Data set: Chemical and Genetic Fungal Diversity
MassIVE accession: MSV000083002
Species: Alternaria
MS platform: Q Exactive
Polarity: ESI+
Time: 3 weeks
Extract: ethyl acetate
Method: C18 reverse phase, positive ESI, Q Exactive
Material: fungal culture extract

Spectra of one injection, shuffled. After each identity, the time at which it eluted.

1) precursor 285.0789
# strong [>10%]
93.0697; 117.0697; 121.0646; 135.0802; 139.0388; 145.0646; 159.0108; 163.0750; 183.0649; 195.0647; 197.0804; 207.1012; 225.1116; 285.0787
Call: The ion is C13H17O5S+. (p = 0.93). Elutes at 3.2 min.
Assigned peaks: 93.0697: C7H9+; 117.0697: C9H9+; 121.0646: C8H9O+; 135.0802: C9H11O+; 139.0388: C7H7O3+; 145.0646: C10H9O+; 159.0108: C6H7O3S+; 163.0750: C10H11O2+; 183.0649: C9H11O4+; 195.0647: C10H11O4+ (C3H6OS lost); 197.0804: C10H13O4+ (C3H4OS lost); 207.1012: C12H15O3+ (CH2O2S lost); 225.1116: C12H17O4+ (COS lost); 285.0787: C13H17O5S+ precursor

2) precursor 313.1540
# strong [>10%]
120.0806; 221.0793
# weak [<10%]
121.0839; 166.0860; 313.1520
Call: Phe-Phe, NC(Cc1ccccc1)C(=O)NC(Cc1ccccc1)C(=O)O or a close isomer (C18H20N2O3, [M+H]+). (p = 0.93). Elutes at 3.2 min.
Structure candidates for C18H20N2O3 [M+H]+, most likely first: Phe-Phe, NC(Cc1ccccc1)C(=O)NC(Cc1ccccc1)C(=O)O 0.93; none of these 0.07
Assigned peaks: 120.0806: C8H10N+; 166.0860: C9H12NO2+; 313.1520: C18H21N2O3+ precursor

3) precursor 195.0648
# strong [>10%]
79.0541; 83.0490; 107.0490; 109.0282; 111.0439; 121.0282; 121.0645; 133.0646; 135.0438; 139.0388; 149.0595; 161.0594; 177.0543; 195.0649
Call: Ion C10H11O4+, likely [M+H]+ of C10H10O4; structure open. (p = 0.86). Elutes at 2.4 min.
Assigned peaks: 79.0541: C6H7+; 83.0490: C5H7O+; 107.0490: C7H7O+ (C3H4O3 lost); 109.0282: C6H5O2+ (C4H6O2 lost); 111.0439: C6H7O2+ (C4H4O2 lost); 121.0282: C7H5O2+ (C3H6O2 lost); 121.0645: C8H9O+ (C2H2O3 lost); 133.0646: C9H9O+ (CH2O3 lost); 135.0438: C8H7O2+ (C2H4O2 lost); 139.0388: C7H7O3+ (C3H4O lost); 149.0595: C9H9O2+ (CH2O2 lost); 177.0543: C10H9O3+ (H2O lost); 195.0649: C10H11O4+ precursor

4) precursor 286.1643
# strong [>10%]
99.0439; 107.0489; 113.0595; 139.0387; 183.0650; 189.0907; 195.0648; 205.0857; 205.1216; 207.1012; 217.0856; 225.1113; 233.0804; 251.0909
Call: Ion C14H24NO5+, likely [M+NH4]+ of C14H20O5; structure open. (p = 0.99). Elutes at 3.2 min.
Assigned peaks: 99.0439: C5H7O2+; 107.0489: C7H7O+; 113.0595: C6H9O2+; 139.0387: C7H7O3+; 183.0650: C9H11O4+; 189.0907: C12H13O2+ (C2H11NO3 lost); 205.0857: C12H13O3+ (C2H11NO2 lost); 205.1216: C13H17O2+ (CH7NO3 lost); 207.1012: C12H15O3+ (C2H9NO2 lost); 225.1113: C12H17O4+ (C2H7NO lost)

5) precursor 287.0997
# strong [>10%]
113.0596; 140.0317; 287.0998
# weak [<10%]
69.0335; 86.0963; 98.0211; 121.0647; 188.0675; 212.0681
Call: Ion C13H16N2NaO4+, likely [M+Na]+ of C13H16N2O4; structure open. (p = 0.97). Elutes at 2.5 min.
Structure candidates for C13H16N2O4 [M+Na]+, most likely first: 2-[[(2S)-2-acetamido-3-phenylpropanoyl]amino]acetic acid, CC(=O)NC(Cc1ccccc1)C(=O)NCC(=O)O 0.13; none of these 0.87
Assigned peaks: 69.0335: C4H5O+; 86.0963: C5H12N+; 98.0211: C2H5NNaO2+; 113.0596: C6H9O2+; 121.0647: C8H9O+; 140.0317: C4H7NNaO3+; 188.0675: C9H11NNaO2+ (C4H5NO2 lost); 212.0681: C11H11NNaO2+ (C2H5NO2 lost); 287.0998: C13H16N2NaO4+ precursor

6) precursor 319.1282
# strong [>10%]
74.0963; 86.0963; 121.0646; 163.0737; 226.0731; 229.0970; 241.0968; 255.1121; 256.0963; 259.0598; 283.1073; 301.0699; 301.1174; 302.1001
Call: Ion C16H19N2O5+, likely [M+H]+ of C16H18N2O5; structure open. (p = 0.94). Elutes at 3.4 min.
Structure candidates for C16H18N2O5 [M+H]+, most likely first: C=CC1=C(C)C(=O)NC1(O)C=C1NC(=O)C(CCC(=O)O)=C1C 0.19; C=CC1=C(C)C(=O)NC1=CC1(O)NC(=O)C(CCC(=O)O)=C1C 0.08; C=CC1=C(C)C(O)(C=C2NC(=O)C(CCC(=O)O)=C2C)NC1=O 0.06; none of these 0.67
Assigned peaks: 74.0963: C4H12N+; 86.0963: C5H12N+; 121.0646: C8H9O+; 226.0731: C13H10N2O2+•; 229.0970: C13H13N2O2+ (C3H6O3 lost); 241.0968: C14H13N2O2+ (C2H6O3 lost); 255.1121: C15H15N2O2+ (CH2O2 + H2O lost); 256.0963: C15H14NO3+ (CH5NO2 lost); 259.0598: C14H11O5+ (C2H8N2 lost); 283.1073: C16H15N2O3+ (2 H2O lost); 301.1174: C16H17N2O4+ (H2O lost)

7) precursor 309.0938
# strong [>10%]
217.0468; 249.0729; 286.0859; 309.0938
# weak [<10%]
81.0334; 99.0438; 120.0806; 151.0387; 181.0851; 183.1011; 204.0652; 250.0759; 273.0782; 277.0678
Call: Ion C13H18NaO7+, likely [M+Na]+ of C13H18O7; structure open. (p = 0.96). Elutes at 2.7 min.
Assigned peaks: 81.0334: C5H5O+; 99.0438: C5H7O2+; 151.0387: C8H7O3+; 181.0851: C10H13O3+; 183.1011: C10H15O3+; 217.0468: C10H10NaO4+ (C3H8O3 lost); 249.0729: C11H14NaO5+ (C2H4O2 lost); 277.0678: C12H14NaO6+ (CH4O lost); 309.0938: C13H18NaO7+ precursor

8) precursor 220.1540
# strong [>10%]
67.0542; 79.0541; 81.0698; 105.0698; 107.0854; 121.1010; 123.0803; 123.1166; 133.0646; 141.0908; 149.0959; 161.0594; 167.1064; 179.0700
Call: Ion C10H22NO4+, likely [M+NH4]+ of C10H18O4; structure open. (p = 1.00). Elutes at 2.6 min.
Assigned peaks: 67.0542: C5H7+; 79.0541: C6H7+; 81.0698: C6H9+; 105.0698: C8H9+; 107.0854: C8H11+; 121.1010: C9H13+ (CH9NO4 lost); 123.0803: C8H11O+ (C2H11NO3 lost); 123.1166: C9H15+ (CH7NO4 lost); 141.0908: C8H13O2+ (C2H9NO2 lost); 149.0959: C10H13O+ (H9NO3 lost); 167.1064: C10H15O2+ (2 H2O + NH3 lost)

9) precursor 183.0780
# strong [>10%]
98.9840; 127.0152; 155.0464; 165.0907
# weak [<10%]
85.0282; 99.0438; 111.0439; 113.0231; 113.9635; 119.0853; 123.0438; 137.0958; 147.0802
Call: Best structure, with high confidence: Triethyl phosphate, CCOP(=O)(OCC)OCC (C6H15O4P, [M+H]+). (p = 0.93). Elutes at 3.4 min.
Structure candidates for C6H15O4P [M+H]+, most likely first: Triethyl phosphate, CCOP(=O)(OCC)OCC 0.93; none of these 0.07
Assigned peaks: 98.9840: H4O4P+ (C6H12 lost); 127.0152: C2H8O4P+ (C4H8 lost); 155.0464: C4H12O4P+ (C2H4 lost)

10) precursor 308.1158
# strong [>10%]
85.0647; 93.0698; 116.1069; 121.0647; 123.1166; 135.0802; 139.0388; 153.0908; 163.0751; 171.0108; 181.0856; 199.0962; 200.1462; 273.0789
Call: The ion is C12H22NO6S+. (p = 0.99). Elutes at 3.2 min.
Assigned peaks: 85.0647: C5H9O+; 93.0698: C7H9+; 121.0647: C8H9O+; 123.1166: C9H15+; 135.0802: C9H11O+; 139.0388: C7H7O3+; 153.0908: C9H13O2+; 163.0751: C10H11O2+; 181.0856: C10H13O3+; 199.0962: C10H15O4+; 273.0789: C12H17O5S+ (H2O + NH3 lost)

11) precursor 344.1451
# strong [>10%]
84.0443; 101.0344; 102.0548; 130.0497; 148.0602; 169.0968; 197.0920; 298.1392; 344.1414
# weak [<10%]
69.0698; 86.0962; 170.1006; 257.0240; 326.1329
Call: Ion C14H22N3O7+, likely [M+H]+ of C14H21N3O7; structure open. (p = 0.99). Elutes at 2.8 min.
Assigned peaks: 69.0698: C5H9+; 84.0443: C4H6NO+; 86.0962: C5H12N+; 101.0344: C3H5N2O2+; 102.0548: C4H8NO2+; 130.0497: C5H8NO3+; 148.0602: C5H10NO4+; 169.0968: C8H13N2O2+; 197.0920: C9H13N2O3+; 298.1392: C13H20N3O5+ (CH2O2 lost); 344.1414: C14H22N3O7+ precursor

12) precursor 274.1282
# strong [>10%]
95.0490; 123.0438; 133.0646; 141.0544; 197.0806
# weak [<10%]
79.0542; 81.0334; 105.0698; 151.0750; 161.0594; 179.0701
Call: Ion C12H20NO6+, likely [M+NH4]+ of C12H16O6; structure open. (p = 0.97). Elutes at 1.6 min.
Assigned peaks: 79.0542: C6H7+; 81.0334: C5H5O+; 95.0490: C6H7O+; 105.0698: C8H9+; 123.0438: C7H7O2+; 133.0646: C9H9O+; 141.0544: C7H9O3+; 151.0750: C9H11O2+; 161.0594: C10H9O2+; 179.0701: C10H11O3+ (C2H9NO3 lost); 197.0806: C10H13O4+ (C2H7NO2 lost)

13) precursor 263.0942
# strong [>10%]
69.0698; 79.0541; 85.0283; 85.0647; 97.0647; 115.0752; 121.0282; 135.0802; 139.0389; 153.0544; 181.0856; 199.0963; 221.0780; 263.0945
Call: Formula C11H18O5S ([M+H]+), rings plus double bonds: 3. No structure assigned. Elutes at 1.2 min.
Assigned peaks: 69.0698: C5H9+; 79.0541: C6H7+; 85.0283: C4H5O2+; 85.0647: C5H9O+; 97.0647: C6H9O+; 115.0752: C6H11O2+; 121.0282: C7H5O2+; 135.0802: C9H11O+; 139.0389: C7H7O3+; 153.0544: C8H9O3+; 181.0856: C10H13O3+ (CH6O2S lost); 199.0963: C10H15O4+ (CH4OS lost); 263.0945: C11H19O5S+ precursor

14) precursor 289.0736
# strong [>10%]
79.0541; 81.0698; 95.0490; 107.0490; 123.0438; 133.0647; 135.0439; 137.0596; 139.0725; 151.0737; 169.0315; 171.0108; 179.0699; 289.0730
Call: Ion formula probably C12H17O6S+. (p = 0.89). Elutes at 2.9 min.
Assigned peaks: 79.0541: C6H7+; 81.0698: C6H9+; 95.0490: C6H7O+; 107.0490: C7H7O+; 123.0438: C7H7O2+; 133.0647: C9H9O+; 135.0439: C8H7O2+; 137.0596: C8H9O2+; 169.0315: C8H9O2S+; 171.0108: C7H7O3S+; 179.0699: C10H11O3+; 289.0730: C12H17O6S+ precursor

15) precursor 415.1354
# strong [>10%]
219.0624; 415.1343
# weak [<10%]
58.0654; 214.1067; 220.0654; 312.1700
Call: The ion is C20H24NaO8+. (p = 0.93). Elutes at 2.0 min.
Assigned peaks: 219.0624: C10H12NaO4+; 415.1343: C20H24NaO8+ precursor

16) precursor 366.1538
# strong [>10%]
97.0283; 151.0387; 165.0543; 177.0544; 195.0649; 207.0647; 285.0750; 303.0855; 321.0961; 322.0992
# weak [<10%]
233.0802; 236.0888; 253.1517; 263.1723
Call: Ion C18H24NO7+, likely [M+NH4]+ of C18H20O7; structure open. (p = 0.99). Elutes at 3.1 min.
Assigned peaks: 97.0283: C5H5O2+; 151.0387: C8H7O3+; 165.0543: C9H9O3+; 177.0544: C10H9O3+; 195.0649: C10H11O4+; 207.0647: C11H11O4+; 233.0802: C13H13O4+; 285.0750: C16H13O5+ (C2H11NO2 lost); 303.0855: C16H15O6+ (C2H9NO lost); 321.0961: C16H17O7+ (C2H7N lost)

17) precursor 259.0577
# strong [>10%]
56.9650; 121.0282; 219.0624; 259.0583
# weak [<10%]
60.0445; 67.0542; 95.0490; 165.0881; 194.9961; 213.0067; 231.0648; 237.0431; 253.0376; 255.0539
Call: The ion is C12H12NaO5+. This ion alone may not settle the call. (p = 0.92). Elutes at 1.9 min.
Assigned peaks: 67.0542: C5H7+; 95.0490: C6H7O+; 121.0282: C7H5O2+; 259.0583: C12H12NaO5+ precursor

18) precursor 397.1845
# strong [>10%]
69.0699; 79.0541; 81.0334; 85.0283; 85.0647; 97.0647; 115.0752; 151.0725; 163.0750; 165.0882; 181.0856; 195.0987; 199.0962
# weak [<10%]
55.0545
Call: The ion is C20H29O8+. (p = 0.99). Elutes at 2.5 min.
Assigned peaks: 55.0545: C4H7+; 69.0699: C5H9+; 79.0541: C6H7+; 81.0334: C5H5O+; 85.0283: C4H5O2+; 85.0647: C5H9O+; 97.0647: C6H9O+; 115.0752: C6H11O2+; 163.0750: C10H11O2+; 181.0856: C10H13O3+; 199.0962: C10H15O4+

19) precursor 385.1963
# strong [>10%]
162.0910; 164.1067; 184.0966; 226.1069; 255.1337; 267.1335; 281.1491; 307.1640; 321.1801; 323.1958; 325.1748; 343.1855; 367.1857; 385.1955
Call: Ion C18H29N2O7+, likely [M+H]+ of C18H28N2O7; structure open. (p = 0.94). Elutes at 3.6 min.
Assigned peaks: 162.0910: C10H12NO+; 164.1067: C10H14NO+; 184.0966: C9H14NO3+; 226.1069: C11H16NO4+; 255.1337: C12H19N2O4+; 267.1335: C13H19N2O4+; 281.1491: C14H21N2O4+; 307.1640: C16H23N2O4+ (C2H6O3 lost); 321.1801: C17H25N2O4+ (CH2O2 + H2O lost); 323.1958: C17H27N2O4+ (CH2O3 lost); 325.1748: C16H25N2O5+ (C2H4O2 lost); 343.1855: C16H27N2O6+ (C2H2O lost); 367.1857: C18H27N2O6+ (H2O lost); 385.1955: C18H29N2O7+ precursor

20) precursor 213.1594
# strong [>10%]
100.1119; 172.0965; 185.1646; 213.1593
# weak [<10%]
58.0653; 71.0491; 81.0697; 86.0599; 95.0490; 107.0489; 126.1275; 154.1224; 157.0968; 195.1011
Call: Ion C11H21N2O2+, likely [M+H]+ of C11H20N2O2; structure open. (p = 0.96). Elutes at 3.4 min.
Assigned peaks: 58.0653: C3H8N+; 71.0491: C4H7O+; 81.0697: C6H9+; 86.0599: C4H8NO+; 95.0490: C6H7O+; 100.1119: C6H14N+; 107.0489: C7H7O+; 126.1275: C8H16N+ (C3H5NO2 lost); 154.1224: C9H16NO+ (C2H5NO lost); 157.0968: C7H13N2O2+ (C4H8 lost); 185.1646: C10H21N2O+ (CO lost); 213.1593: C11H21N2O2+ precursor

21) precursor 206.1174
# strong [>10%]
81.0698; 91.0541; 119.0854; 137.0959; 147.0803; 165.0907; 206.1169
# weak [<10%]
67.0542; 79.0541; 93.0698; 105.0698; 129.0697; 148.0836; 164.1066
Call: The ion is C12H16NO2+. (p = 0.93). Elutes at 3.3 min.
Assigned peaks: 67.0542: C5H7+; 79.0541: C6H7+; 81.0698: C6H9+; 91.0541: C7H7+; 93.0698: C7H9+; 105.0698: C8H9+; 119.0854: C9H11+ (C3H5NO2 lost); 129.0697: C10H9+ (C2H7NO2 lost); 137.0959: C9H13O+ (C3H3NO lost); 147.0803: C10H11O+ (C2H5NO lost); 164.1066: C10H14NO+ (C2H2O lost); 165.0907: C10H13O2+ (C2H3N lost); 206.1169: C12H16NO2+ precursor

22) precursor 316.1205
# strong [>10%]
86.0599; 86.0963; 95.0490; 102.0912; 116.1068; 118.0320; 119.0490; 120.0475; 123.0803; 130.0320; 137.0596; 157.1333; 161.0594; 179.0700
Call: Ion C14H22NO5S+, likely [M+H]+ of C14H21NO5S; structure open. (p = 0.80). Elutes at 3.0 min.
Assigned peaks: 86.0599: C4H8NO+; 86.0963: C5H12N+; 95.0490: C6H7O+; 102.0912: C5H12NO+; 116.1068: C6H14NO+; 118.0320: C4H8NOS+; 119.0490: C8H7O+; 120.0475: C4H10NOS+; 123.0803: C8H11O+; 130.0320: C5H8NOS+; 137.0596: C8H9O2+; 161.0594: C10H9O2+; 179.0700: C10H11O3+

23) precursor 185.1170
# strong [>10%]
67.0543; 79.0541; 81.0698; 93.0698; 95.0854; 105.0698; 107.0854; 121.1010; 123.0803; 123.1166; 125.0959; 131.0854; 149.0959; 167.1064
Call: Level 3: related to the [M+H-H2O]+ ion of 3-hydroxy-4-decenoic acid, CCCCCC=CC(O)CC(=O)O, with +O (+15.9949 Da). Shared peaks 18, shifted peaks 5. Ion formula C10H17O3+. Treat the relationship as a lead only. Elutes at 2.6 min.
Assigned peaks: 67.0543: C5H7+; 79.0541: C6H7+; 81.0698: C6H9+; 93.0698: C7H9+ (C3H8O3 lost); 95.0854: C7H11+ (C3H6O3 lost); 105.0698: C8H9+ (C2H8O3 lost); 107.0854: C8H11+ (C2H6O3 lost); 123.0803: C8H11O+ (C2H6O2 lost); 123.1166: C9H15+ (CH2O3 lost); 125.0959: C8H13O+ (C2H4O2 lost); 131.0854: C10H11+ (3 H2O lost); 149.0959: C10H13O+ (2 H2O lost); 167.1064: C10H15O2+ (H2O lost)

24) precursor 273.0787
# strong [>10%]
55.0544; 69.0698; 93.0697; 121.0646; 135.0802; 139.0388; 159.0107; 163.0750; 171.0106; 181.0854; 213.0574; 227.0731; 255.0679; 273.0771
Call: The ion is C12H17O5S+. (p = 0.98). Elutes at 3.2 min.
Assigned peaks: 55.0544: C4H7+; 69.0698: C5H9+; 93.0697: C7H9+; 121.0646: C8H9O+; 135.0802: C9H11O+; 139.0388: C7H7O3+; 159.0107: C6H7O3S+; 163.0750: C10H11O2+; 171.0106: C7H7O3S+; 181.0854: C10H13O3+ (C2H4O2S lost); 213.0574: C10H13O3S+ (C2H4O2 lost); 227.0731: C11H15O3S+ (CH2O2 lost); 255.0679: C12H15O4S+ (H2O lost); 273.0771: C12H17O5S+ precursor

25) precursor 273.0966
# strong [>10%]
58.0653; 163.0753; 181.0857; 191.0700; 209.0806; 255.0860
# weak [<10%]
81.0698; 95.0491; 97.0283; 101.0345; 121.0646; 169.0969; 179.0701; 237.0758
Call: Ion C12H17O7+, likely [M+H]+ of C12H16O7; structure open. (p = 0.99). Elutes at 2.5 min.
Assigned peaks: 81.0698: C6H9+; 95.0491: C6H7O+; 97.0283: C5H5O2+; 121.0646: C8H9O+; 163.0753: C10H11O2+; 179.0701: C10H11O3+ (C2H6O4 lost); 181.0857: C10H13O3+ (C2H4O4 lost); 191.0700: C11H11O3+ (CH6O4 lost); 209.0806: C11H13O4+ (CH2O2 + H2O lost); 237.0758: C12H13O5+ (2 H2O lost); 255.0860: C12H15O6+ (H2O lost)

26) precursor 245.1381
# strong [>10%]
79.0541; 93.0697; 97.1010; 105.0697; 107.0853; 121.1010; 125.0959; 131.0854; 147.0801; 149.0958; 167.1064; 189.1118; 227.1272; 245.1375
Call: Ion C12H21O5+, likely [M+H]+ of C12H20O5; structure open. (p = 0.86). Elutes at 3.2 min.
Assigned peaks: 79.0541: C6H7+; 93.0697: C7H9+; 97.1010: C7H13+; 105.0697: C8H9+; 107.0853: C8H11+; 121.1010: C9H13+; 125.0959: C8H13O+; 131.0854: C10H11+; 147.0801: C10H11O+ (C2H10O4 lost); 149.0958: C10H13O+ (C2H8O4 lost); 167.1064: C10H15O2+ (C2H6O3 lost); 189.1118: C9H17O4+ (C3H4O lost); 227.1272: C12H19O4+ (H2O lost); 245.1375: C12H21O5+ precursor

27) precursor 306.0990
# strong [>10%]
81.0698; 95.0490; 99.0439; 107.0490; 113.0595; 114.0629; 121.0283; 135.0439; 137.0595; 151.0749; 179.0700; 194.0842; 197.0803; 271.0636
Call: The ion is C12H20NO6S+. (p = 0.93). Elutes at 2.3 min.
Assigned peaks: 81.0698: C6H9+; 95.0490: C6H7O+; 99.0439: C5H7O2+; 107.0490: C7H7O+; 113.0595: C6H9O2+; 121.0283: C7H5O2+; 135.0439: C8H7O2+; 137.0595: C8H9O2+; 151.0749: C9H11O2+; 179.0700: C10H11O3+; 194.0842: C7H16NO3S+; 197.0803: C10H13O4+; 271.0636: C12H15O5S+ (H2O + NH3 lost)

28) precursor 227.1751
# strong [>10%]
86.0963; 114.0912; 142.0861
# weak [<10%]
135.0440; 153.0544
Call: The ion is C12H23N2O2+. (p = 0.99). Elutes at 2.5 min.
Assigned peaks: 86.0963: C5H12N+; 114.0912: C6H12NO+; 142.0861: C7H12NO2+ (C5H11N lost)

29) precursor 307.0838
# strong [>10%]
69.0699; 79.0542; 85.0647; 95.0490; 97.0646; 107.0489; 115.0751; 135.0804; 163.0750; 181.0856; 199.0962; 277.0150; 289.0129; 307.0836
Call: The ion is C12H19O7S+. This ion alone may not settle the call. (p = 0.91). Elutes at 1.2 min.
Assigned peaks: 69.0699: C5H9+; 79.0542: C6H7+; 85.0647: C5H9O+; 95.0490: C6H7O+; 97.0646: C6H9O+; 107.0489: C7H7O+; 115.0751: C6H11O2+; 135.0804: C9H11O+; 163.0750: C10H11O2+; 181.0856: C10H13O3+; 199.0962: C10H15O4+; 307.0836: C12H19O7S+ precursor

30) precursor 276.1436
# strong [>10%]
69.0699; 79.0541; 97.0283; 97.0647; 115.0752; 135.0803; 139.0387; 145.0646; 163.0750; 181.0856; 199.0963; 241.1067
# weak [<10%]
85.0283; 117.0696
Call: The ion is C12H22NO6+. (p = 1.00). Elutes at 2.7 min.
Assigned peaks: 69.0699: C5H9+; 79.0541: C6H7+; 85.0283: C4H5O2+; 97.0283: C5H5O2+; 97.0647: C6H9O+; 115.0752: C6H11O2+; 117.0696: C9H9+; 135.0803: C9H11O+; 139.0387: C7H7O3+; 145.0646: C10H9O+; 163.0750: C10H11O2+; 181.0856: C10H13O3+ (C2H9NO3 lost); 199.0963: C10H15O4+ (C2H7NO2 lost); 241.1067: C12H17O5+ (H2O + NH3 lost)

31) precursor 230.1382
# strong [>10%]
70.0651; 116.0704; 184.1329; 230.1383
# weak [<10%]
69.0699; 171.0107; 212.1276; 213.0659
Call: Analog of 3-hydroxynonanoyl proline (CCCCCCC(O)CC(=O)N1CCCC1C(=O)O); mass difference -42.0470, -C3H6. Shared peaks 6, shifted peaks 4. Likely C11H19NO4, observed as [M+H]+. Reads as C3H6 fewer (shorter chain). The formula is firmer than the structure. Elutes at 3.2 min.
Assigned peaks: 69.0699: C5H9+; 70.0651: C4H8N+; 116.0704: C5H10NO2+; 184.1329: C10H18NO2+ (CH2O2 lost); 212.1276: C11H18NO3+ (H2O lost); 230.1383: C11H20NO4+ precursor
